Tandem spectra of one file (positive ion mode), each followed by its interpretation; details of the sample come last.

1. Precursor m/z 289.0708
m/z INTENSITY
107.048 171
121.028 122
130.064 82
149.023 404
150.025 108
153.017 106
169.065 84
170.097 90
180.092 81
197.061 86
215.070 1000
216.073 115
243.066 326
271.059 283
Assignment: Ion formula C15H13O6+; adduct and structure open. (p = 1.00). It comes off at 277 s.
Assigned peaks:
m/z 107.048 C7H7O+
m/z 121.028 C7H5O2+
m/z 149.023 C8H5O3+
m/z 153.017 C7H5O4+
m/z 169.065 C12H9O+
m/z 197.061 C13H9O2+ (loss of C2H4O4)
m/z 215.070 C13H11O3+ (loss of C2H2O3)
m/z 243.066 C14H11O4+ (loss of CH2O2)
m/z 271.059 C15H11O5+ (loss of H2O)

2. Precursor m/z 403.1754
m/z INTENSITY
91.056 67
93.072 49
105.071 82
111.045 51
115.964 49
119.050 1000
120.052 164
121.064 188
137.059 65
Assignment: C22H27O7+; most likely C22H26O7 as [M+H]+. No structure assigned. Class: Benzene and substituted derivatives. (p = 0.93). It comes off at 444 s.
Possible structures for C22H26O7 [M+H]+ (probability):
Cc1ccc(C2OC3COC(c4ccc(CO)cc4)OC3C(C(O)CO)O2)cc1 (in silico), p=0.06
Cc1ccc(C2OCC3OC(c4ccc(CO)cc4)OC(C(O)CO)C3O2)cc1 (in silico), p=0.04
Cc1ccc(C(=O)OCC(O)C(O)C(O)C2COC(c3ccc(C)cc3)O2)cc1 (in silico), p=0.04
none of these, p=0.86
Assigned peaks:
m/z 105.071 C8H9+
m/z 111.045 C6H7O2+
m/z 119.050 C8H7O+
m/z 121.064 C8H9O+
m/z 137.059 C8H9O2+

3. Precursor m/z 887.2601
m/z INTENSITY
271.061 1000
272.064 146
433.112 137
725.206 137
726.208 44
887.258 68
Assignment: C42H47O21+; most likely C42H47O21 as [M]+. No structure assigned. (p = 0.92). It comes off at 304 s.
Possible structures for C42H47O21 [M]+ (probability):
Pelargonidin 3-(4'''-p-coumarylrutinoside)-5-glucoside, CC1OC(OCC2OC(Oc3cc4c(OC5OC(CO)C(O)C(O)C5O)cc(O)cc4[o+]c3-c3ccc(O)cc3)C(O)C(O)C2O)C(O)C(O)C1OC(=O)C=Cc1ccc(O)cc1, p=0.46
none of these, p=0.54
Assigned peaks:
m/z 271.061 C15H11O5+
m/z 433.112 C21H21O10+
m/z 725.206 C36H37O16+
m/z 887.258 C42H47O21+ precursor

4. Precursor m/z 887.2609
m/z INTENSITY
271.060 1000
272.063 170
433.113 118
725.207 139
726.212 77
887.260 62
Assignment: Level 3: related to the [M]+ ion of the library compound, COc1cc(-c2[o+]c3cccc(OC4OC(CO)C(O)C(O)C4O)c3cc2OC2OC(COC3OC(C)C(OC(=O)C=Cc4ccc(O)cc4)C(O)C3O)C(O)C(O)C2O)cc(O)c1O, with -CH2O (-30.0106 Da). That gives C42H47O21+. It comes off at 300 s.
Assigned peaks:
m/z 271.060 C15H11O5+
m/z 433.113 C21H21O10+
m/z 725.207 C36H37O16+
m/z 887.260 C42H47O21+ precursor

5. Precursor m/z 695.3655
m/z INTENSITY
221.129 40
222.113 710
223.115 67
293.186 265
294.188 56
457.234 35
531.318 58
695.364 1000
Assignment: C37H51N4O9+; most likely C37H50N4O9 as [M+H]+. No structure assigned. (p = 0.99). It comes off at 299 s.
Possible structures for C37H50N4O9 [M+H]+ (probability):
NCCCN(CCCCN(CCCNC(=O)CCc1ccc(O)c(O)c1)C(=O)CCc1ccc(O)c(O)c1)C(=O)CCc1ccc(O)c(O)c1, p=0.19
O=C(CCc1ccc(O)c(O)c1)NCCCNCCCCN(CCCNC(=O)CCc1ccc(O)c(O)c1)C(=O)CCc1ccc(O)c(O)c1 (in silico), p=0.19
none of these, p=0.62
Assigned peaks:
m/z 221.129 C12H17N2O2+
m/z 222.113 C12H16NO3+
m/z 293.186 C16H25N2O3+
m/z 695.364 C37H51N4O9+ precursor

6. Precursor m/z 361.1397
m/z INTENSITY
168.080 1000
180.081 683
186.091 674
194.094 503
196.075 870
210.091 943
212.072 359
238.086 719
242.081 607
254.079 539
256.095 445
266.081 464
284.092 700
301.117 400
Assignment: C18H21N2O6+; most likely C18H20N2O6 as [M+H]+. No structure assigned. (p = 0.93). It comes off at 281 s.
Assigned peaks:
m/z 168.080 C12H10N+
m/z 180.081 C13H10N+
m/z 186.091 C12H12NO+
m/z 194.094 C11H14O3+•
m/z 196.075 C13H10NO+
m/z 210.091 C14H12NO+
m/z 212.072 C13H10NO2+
m/z 238.086 C15H12NO2+
m/z 242.081 C14H12NO3+
m/z 254.079 C15H12NO3+
m/z 256.095 C15H14NO3+
m/z 266.081 C16H12NO3+ (loss of C2H9NO3)
m/z 284.092 C16H14NO4+ (loss of C2H7NO2)
m/z 301.117 C16H17N2O4+ (loss of C2H4O2)

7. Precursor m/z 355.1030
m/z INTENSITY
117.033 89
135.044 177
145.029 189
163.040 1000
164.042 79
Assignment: [M+H]+, C16H18O9, O=C(C=Cc1ccc(O)c(O)c1)OC1CC(O)(C(=O)O)CC(O)C1O, Chlorogenic Acid [level 2] Alternative with the same formula: Cryptochlorogenic acid (O=C(C=Cc1ccc(O)c(O)c1)OC1C(O)CC(O)(C(=O)O)CC1O). It comes off at 259 s.
Assigned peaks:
m/z 117.033 C8H5O+
m/z 135.044 C8H7O2+
m/z 145.029 C9H5O2+
m/z 163.040 C9H7O3+

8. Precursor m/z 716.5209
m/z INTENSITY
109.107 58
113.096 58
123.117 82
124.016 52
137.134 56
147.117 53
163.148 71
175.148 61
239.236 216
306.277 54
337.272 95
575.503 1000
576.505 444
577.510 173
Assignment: phosphatidylethanolamine; PE 34:2; C39H74NO8P; [M+H]+. Sum composition; the individual chains are not resolved. It comes off at 731 s.
Assigned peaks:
m/z 113.096 C7H13O+
m/z 123.117 C9H15+
m/z 124.016 C2H7NO3P+
m/z 147.117 C11H15+
m/z 163.148 C12H19+
m/z 175.148 C13H19+
m/z 239.236 C16H31O+
m/z 306.277 C20H36NO+
m/z 337.272 C21H37O3+
m/z 575.503 C37H67O4+

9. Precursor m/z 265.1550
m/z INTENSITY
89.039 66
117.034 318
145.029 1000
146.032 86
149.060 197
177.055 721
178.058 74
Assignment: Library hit: Feruloylputrescine; C14H20N2O3; [M+H]+; COc1cc(C=CC(=O)NCCCCN)ccc1O. It comes off at 253 s.
Assigned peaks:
m/z 89.039 C7H5+
m/z 117.034 C8H5O+
m/z 145.029 C9H5O2+
m/z 149.060 C9H9O2+ (piece *C=Cc1ccc(O)c(OC)c1)
m/z 177.055 C10H9O3+ feruloyl acylium

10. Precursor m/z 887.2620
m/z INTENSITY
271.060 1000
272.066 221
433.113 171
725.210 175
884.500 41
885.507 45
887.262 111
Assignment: Level 3: related to the [M]+ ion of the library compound, COc1cc(-c2[o+]c3cccc(OC4OC(CO)C(O)C(O)C4O)c3cc2OC2OC(COC3OC(C)C(OC(=O)C=Cc4ccc(O)cc4)C(O)C3O)C(O)C(O)C2O)cc(O)c1O, with -CH2O (-30.0106 Da). Ion formula C42H47O21+. The scaffold is a hypothesis. It comes off at 291 s.
Assigned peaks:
m/z 271.060 C15H11O5+
m/z 433.113 C21H21O10+
m/z 725.210 C36H37O16+
m/z 887.262 C42H47O21+ precursor

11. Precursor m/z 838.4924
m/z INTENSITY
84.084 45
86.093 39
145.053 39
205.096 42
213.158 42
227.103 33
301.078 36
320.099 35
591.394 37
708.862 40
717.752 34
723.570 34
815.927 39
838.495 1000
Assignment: Unknown. It comes off at 364 s.

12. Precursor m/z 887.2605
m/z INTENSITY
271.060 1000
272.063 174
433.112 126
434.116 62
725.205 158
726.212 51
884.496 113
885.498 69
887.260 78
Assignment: C42H47O21+; most likely C42H47O21 as [M]+. No structure assigned. (p = 0.90). It comes off at 339 s.
Possible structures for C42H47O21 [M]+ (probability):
Pelargonidin 3-(4'''-p-coumarylrutinoside)-5-glucoside, CC1OC(OCC2OC(Oc3cc4c(OC5OC(CO)C(O)C(O)C5O)cc(O)cc4[o+]c3-c3ccc(O)cc3)C(O)C(O)C2O)C(O)C(O)C1OC(=O)C=Cc1ccc(O)cc1, p=0.46
none of these, p=0.54
Assigned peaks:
m/z 271.060 C15H11O5+
m/z 433.112 C21H21O10+
m/z 725.205 C36H37O16+
m/z 887.260 C42H47O21+ precursor

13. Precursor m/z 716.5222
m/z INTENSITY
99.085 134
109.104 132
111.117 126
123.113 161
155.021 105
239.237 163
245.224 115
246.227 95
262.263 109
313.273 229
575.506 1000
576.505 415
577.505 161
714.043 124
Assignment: Fragments are those of a phosphatidylethanolamine. Mass fits PE 34:2, C39H74NO8P, as [M+H]+. It comes off at 765 s.
Assigned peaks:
m/z 111.117 C8H15+
m/z 155.021 C6H5NO4+•
m/z 239.237 C16H31O+
m/z 313.273 C19H37O3+
m/z 575.506 C37H67O4+

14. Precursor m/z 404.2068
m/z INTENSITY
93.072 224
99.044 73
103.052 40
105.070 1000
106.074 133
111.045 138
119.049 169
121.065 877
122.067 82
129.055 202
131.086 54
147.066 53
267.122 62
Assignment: C22H30NO6+; most likely C22H26O6 as [M+NH4]+. No structure assigned. (p = 0.93). It comes off at 447 s.
Possible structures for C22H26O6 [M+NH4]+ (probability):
Cc1ccc(C2OC3COC(c4ccc(C)cc4)OC3C(C(O)CO)O2)cc1, p=0.47
Cc1ccc(C2OCC(C(O)C(O)C3COC(c4ccc(C)cc4)O3)O2)cc1, p=0.09
Cc1ccccc1C1OC2COC(c3ccccc3C)OC2C(C(O)CO)O1, p=0.04
Cc1ccc(C2OCC(C3OC(c4ccc(C)cc4)OC3C(O)CO)O2)cc1, p=0.03
none of these, p=0.37
Assigned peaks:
m/z 99.044 C5H7O2+
m/z 105.070 C8H9+
m/z 111.045 C6H7O2+
m/z 119.049 C8H7O+
m/z 121.065 C8H9O+
m/z 129.055 C6H9O3+
m/z 131.086 C10H11+
m/z 267.122 C14H19O5+

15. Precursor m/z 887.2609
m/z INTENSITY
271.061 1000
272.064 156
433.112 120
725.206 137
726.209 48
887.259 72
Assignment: C42H47O21+; most likely C42H47O21 as [M]+. No structure assigned. (p = 0.92). It comes off at 305 s.
Possible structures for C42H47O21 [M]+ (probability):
Pelargonidin 3-(4'''-p-coumarylrutinoside)-5-glucoside, CC1OC(OCC2OC(Oc3cc4c(OC5OC(CO)C(O)C(O)C5O)cc(O)cc4[o+]c3-c3ccc(O)cc3)C(O)C(O)C2O)C(O)C(O)C1OC(=O)C=Cc1ccc(O)cc1, p=0.46
none of these, p=0.54
Assigned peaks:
m/z 271.061 C15H11O5+
m/z 433.112 C21H21O10+
m/z 725.206 C36H37O16+
m/z 887.259 C42H47O21+ precursor

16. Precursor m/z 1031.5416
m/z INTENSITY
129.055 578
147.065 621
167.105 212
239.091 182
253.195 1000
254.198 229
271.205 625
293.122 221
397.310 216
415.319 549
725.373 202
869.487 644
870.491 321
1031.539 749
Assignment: Ion formula C51H83O21+; adduct and structure open. (p = 1.00). It comes off at 356 s.
Assigned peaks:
m/z 129.055 C6H9O3+
m/z 147.065 C6H11O4+
m/z 239.091 C12H15O5+
m/z 253.195 C19H25+
m/z 271.205 C19H27O+
m/z 293.122 C12H21O8+
m/z 397.310 C27H41O2+
m/z 415.319 C27H43O3+
m/z 725.373 C37H57O14+
m/z 869.487 C45H73O16+
m/z 1031.539 C51H83O21+ precursor

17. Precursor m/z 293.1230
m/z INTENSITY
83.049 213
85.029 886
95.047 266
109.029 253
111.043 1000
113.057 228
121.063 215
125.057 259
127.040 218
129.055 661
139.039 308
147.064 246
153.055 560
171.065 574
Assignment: Ion formula C12H21O8+; adduct and structure open. (p = 1.00). It comes off at 353 s.
Assigned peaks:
m/z 83.049 C5H7O+
m/z 85.029 C4H5O2+
m/z 109.029 C6H5O2+
m/z 111.043 C6H7O2+
m/z 127.040 C6H7O3+
m/z 129.055 C6H9O3+
m/z 139.039 C7H7O3+
m/z 147.064 C6H11O4+
m/z 153.055 C8H9O3+
m/z 171.065 C8H11O4+

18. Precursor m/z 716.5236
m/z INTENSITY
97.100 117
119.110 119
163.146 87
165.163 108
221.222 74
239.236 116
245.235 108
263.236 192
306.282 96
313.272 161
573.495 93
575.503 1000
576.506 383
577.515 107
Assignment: Level 3: PE 34:2 | C39H74NO8P | [M+H]+. It comes off at 725 s.
Assigned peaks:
m/z 97.100 C7H13+
m/z 165.163 C12H21+
m/z 239.236 C16H31O+
m/z 263.236 C18H31O+
m/z 313.272 C19H37O3+
m/z 575.503 C37H67O4+

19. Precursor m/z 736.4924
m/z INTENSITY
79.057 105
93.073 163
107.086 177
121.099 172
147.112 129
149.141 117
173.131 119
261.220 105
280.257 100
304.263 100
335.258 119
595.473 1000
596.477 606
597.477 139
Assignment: Lipid: PE 36:6 (C41H70NO8P, [M+H]+). It comes off at 728 s.
Assigned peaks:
m/z 107.086 C8H11+
m/z 261.220 C18H29O+
m/z 304.263 C20H34NO+
m/z 335.258 C21H35O3+
m/z 595.473 C39H63O4+

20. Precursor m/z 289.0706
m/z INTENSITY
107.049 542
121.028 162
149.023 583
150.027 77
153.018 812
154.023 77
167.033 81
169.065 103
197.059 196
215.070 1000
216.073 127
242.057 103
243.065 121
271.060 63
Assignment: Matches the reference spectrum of Dihydrokaempferol. Formula C15H12O6, ion [M+H]+, structure c12cc(O)cc(O)c1C(=O)C(O)C(c1ccc(O)cc1)O2. The isomer O=C1C(O)c2c(O)cc(O)cc2OC1c1ccc(O)cc1 fits about as well. It comes off at 280 s.
Assigned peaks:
m/z 107.049 C7H7O+
m/z 121.028 C7H5O2+
m/z 149.023 C8H5O3+
m/z 153.018 C7H5O4+
m/z 167.033 C8H7O4+
m/z 169.065 C12H9O+
m/z 197.059 C13H9O2+ (loss of C2H4O4)
m/z 215.070 C13H11O3+ (loss of C2H2O3)
m/z 242.057 C14H10O4+•
m/z 243.065 C14H11O4+ (loss of CH2O2)
m/z 271.060 C15H11O5+ (loss of H2O)

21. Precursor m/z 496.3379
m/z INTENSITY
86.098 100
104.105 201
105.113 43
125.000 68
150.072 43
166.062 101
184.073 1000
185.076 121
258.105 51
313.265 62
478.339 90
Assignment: Ion formula C24H51NO7P+; adduct and structure open. (p = 0.99). It comes off at 524 s.
Assigned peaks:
m/z 125.000 C2H6O4P+
m/z 166.062 C5H13NO3P+
m/z 184.073 C5H15NO4P+

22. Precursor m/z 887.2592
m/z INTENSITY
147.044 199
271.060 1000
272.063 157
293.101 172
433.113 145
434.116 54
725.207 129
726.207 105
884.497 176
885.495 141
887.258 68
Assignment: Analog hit: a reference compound | COc1cc(-c2[o+]c3cccc(OC4OC(CO)C(O)C(O)C4O)c3cc2OC2OC(COC3OC(C)C(OC(=O)C=Cc4ccc(O)cc4)C(O)C3O)C(O)C(O)C2O)cc(O)c1O | [M]+ | delta -30.0106 | -CH2O. Ion formula C42H47O21+. The formula is firmer than the structure. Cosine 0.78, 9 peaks. It comes off at 322 s.
Assigned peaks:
m/z 147.044 C9H7O2+
m/z 271.060 C15H11O5+
m/z 293.101 C15H17O6+
m/z 433.113 C21H21O10+
m/z 725.207 C36H37O16+
m/z 887.258 C42H47O21+ precursor

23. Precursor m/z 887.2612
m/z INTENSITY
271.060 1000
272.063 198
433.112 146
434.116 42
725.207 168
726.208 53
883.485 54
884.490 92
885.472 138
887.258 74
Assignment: Level 3: related to the [M]+ ion of a known compound, COc1cc(-c2[o+]c3cccc(OC4OC(CO)C(O)C(O)C4O)c3cc2OC2OC(COC3OC(C)C(OC(=O)C=Cc4ccc(O)cc4)C(O)C3O)C(O)C(O)C2O)cc(O)c1O, with -CH2O (-30.0106 Da). That gives C42H47O21+. Treat the relationship as a lead only. It comes off at 319 s.
Assigned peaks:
m/z 271.060 C15H11O5+
m/z 433.112 C21H21O10+
m/z 725.207 C36H37O16+
m/z 887.258 C42H47O21+ precursor

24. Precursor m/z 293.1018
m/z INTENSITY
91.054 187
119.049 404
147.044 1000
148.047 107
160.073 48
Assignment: Ion formula C15H17O6+; adduct and structure open. Class: Cinnamic acids and derivatives. (p = 0.99). It comes off at 281 s.
Assigned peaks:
m/z 91.054 C7H7+
m/z 119.049 C8H7O+
m/z 147.044 C9H7O2+

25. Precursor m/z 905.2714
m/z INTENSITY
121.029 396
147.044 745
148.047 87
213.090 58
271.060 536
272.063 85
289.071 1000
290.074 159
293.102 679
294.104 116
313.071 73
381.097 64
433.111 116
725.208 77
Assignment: C42H49O22+; most likely C42H48O22 as [M+H]+. No structure assigned. (p = 0.93). It comes off at 310 s.
Possible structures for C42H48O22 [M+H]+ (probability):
CC1OC(OCC2OC(OC3=C(c4ccc(O)c(O)c4)OC4=CC(O)C=C(OC5OC(CO)C(O)C(O)C5O)C4=C3)C(O)C(O)C2O)C(O)C(O)C1OC(=O)C=Cc1ccc(O)cc1 (in silico), p=0.13
none of these, p=0.87
Assigned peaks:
m/z 121.029 C7H5O2+
m/z 147.044 C9H7O2+
m/z 213.090 C14H13O2+
m/z 271.060 C15H11O5+
m/z 289.071 C15H13O6+
m/z 293.102 C15H17O6+
m/z 313.071 C17H13O6+
m/z 381.097 C21H17O7+
m/z 433.111 C21H21O10+
m/z 725.208 C36H37O16+

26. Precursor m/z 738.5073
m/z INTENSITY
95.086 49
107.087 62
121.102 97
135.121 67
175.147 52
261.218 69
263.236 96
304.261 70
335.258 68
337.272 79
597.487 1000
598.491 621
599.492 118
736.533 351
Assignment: Level 3: PE 36:5 | C41H72NO8P | [M+H]+. It comes off at 756 s.
Assigned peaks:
m/z 95.086 C7H11+
m/z 107.087 C8H11+
m/z 121.102 C9H13+
m/z 175.147 C13H19+
m/z 263.236 C18H31O+
m/z 335.258 C21H35O3+
m/z 337.272 C21H37O3+
m/z 597.487 C39H65O4+
m/z 598.491 C35H69NO4P+

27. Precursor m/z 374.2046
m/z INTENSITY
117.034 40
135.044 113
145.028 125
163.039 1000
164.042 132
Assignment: Unassigned. It comes off at 258 s.

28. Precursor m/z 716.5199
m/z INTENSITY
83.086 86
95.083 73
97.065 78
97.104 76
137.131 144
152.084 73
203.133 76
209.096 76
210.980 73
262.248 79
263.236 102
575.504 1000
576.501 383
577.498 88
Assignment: [M+H]+ of PE 34:2, C39H74NO8P (rule-based lipid annotation). It comes off at 763 s.
Assigned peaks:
m/z 83.086 C6H11+
m/z 97.065 C6H9O+
m/z 209.096 C15H13O+
m/z 263.236 C18H31O+
m/z 575.504 C37H67O4+
m/z 576.501 C36H66NO4+

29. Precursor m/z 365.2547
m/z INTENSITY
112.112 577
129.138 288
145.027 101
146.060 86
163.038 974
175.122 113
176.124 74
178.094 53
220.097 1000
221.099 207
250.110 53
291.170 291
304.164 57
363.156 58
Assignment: C19H33N4O3+; most likely C19H32N4O3 as [M+H]+. No structure assigned. (p = 0.96). It comes off at 254 s.
Possible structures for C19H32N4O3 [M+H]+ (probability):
COC(=O)c1ccc(C(=O)NCCCNCCCCNCCCN)cc1, p=0.21
NCCCNCCCCNCCCNC(=O)C=Cc1ccc(O)c(O)c1 (in silico), p=0.15
none of these, p=0.64
Assigned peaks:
m/z 112.112 C7H14N+
m/z 129.138 C7H17N2+
m/z 146.060 C9H8NO+
m/z 163.038 C9H7O3+
m/z 175.122 C11H15N2+
m/z 220.097 C12H14NO3+
m/z 291.170 C16H23N2O3+ (loss of C3H10N2)

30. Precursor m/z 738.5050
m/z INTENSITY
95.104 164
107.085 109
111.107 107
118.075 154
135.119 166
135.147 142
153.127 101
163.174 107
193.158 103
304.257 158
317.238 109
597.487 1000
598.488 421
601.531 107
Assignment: Level 3: PE 36:5 | C41H72NO8P | [M+H]+. It comes off at 766 s.
Assigned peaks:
m/z 107.085 C8H11+
m/z 153.127 C10H17O+
m/z 193.158 C13H21O+
m/z 597.487 C39H65O4+

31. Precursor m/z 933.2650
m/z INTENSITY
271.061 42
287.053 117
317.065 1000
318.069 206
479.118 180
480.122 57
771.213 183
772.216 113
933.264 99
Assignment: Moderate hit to Petunidin-3-coumaroyl rutinoside-5-glucoside, c1cc(O)ccc1C=CC(=O)OC1C(C)OC(OCC2OC(Oc3cc4c(OC5OC(CO)C(O)C(O)C5O)cc(O)cc4[o+]c3-c3cc(O)c(O)c(OC)c3)C(O)C(O)C2O)C(O)C1O; C43H49O23 as [M]+. The formula is firmer than the structure. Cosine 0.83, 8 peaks. It comes off at 301 s.
Assigned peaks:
m/z 317.065 C16H13O7+
m/z 479.118 C22H23O12+
m/z 771.213 C37H39O18+
m/z 772.216 C37H40O18+•
m/z 933.264 C43H49O23+ precursor

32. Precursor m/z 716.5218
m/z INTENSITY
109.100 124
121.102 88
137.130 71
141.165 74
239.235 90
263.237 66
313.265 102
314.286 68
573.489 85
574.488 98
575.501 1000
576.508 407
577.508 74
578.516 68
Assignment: PE 34:2, C39H74NO8P, [M+H]+; phosphatidylethanolamine by its class-specific fragments. It comes off at 726 s.
Assigned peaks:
m/z 121.102 C9H13+
m/z 141.165 C10H21+
m/z 239.235 C16H31O+
m/z 263.237 C18H31O+
m/z 314.286 C22H36N+
m/z 573.489 C37H65O4+
m/z 575.501 C37H67O4+
m/z 578.516 C36H68NO4+

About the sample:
Species: Solanum tuberosum
Mass spectrometer: maXis Impact
Run details: flesh color: White; strain: Atlantic; treatment: Fries; method: C18 reversed-phase, positive polarity, maXis Impact; material: potato tuber
Data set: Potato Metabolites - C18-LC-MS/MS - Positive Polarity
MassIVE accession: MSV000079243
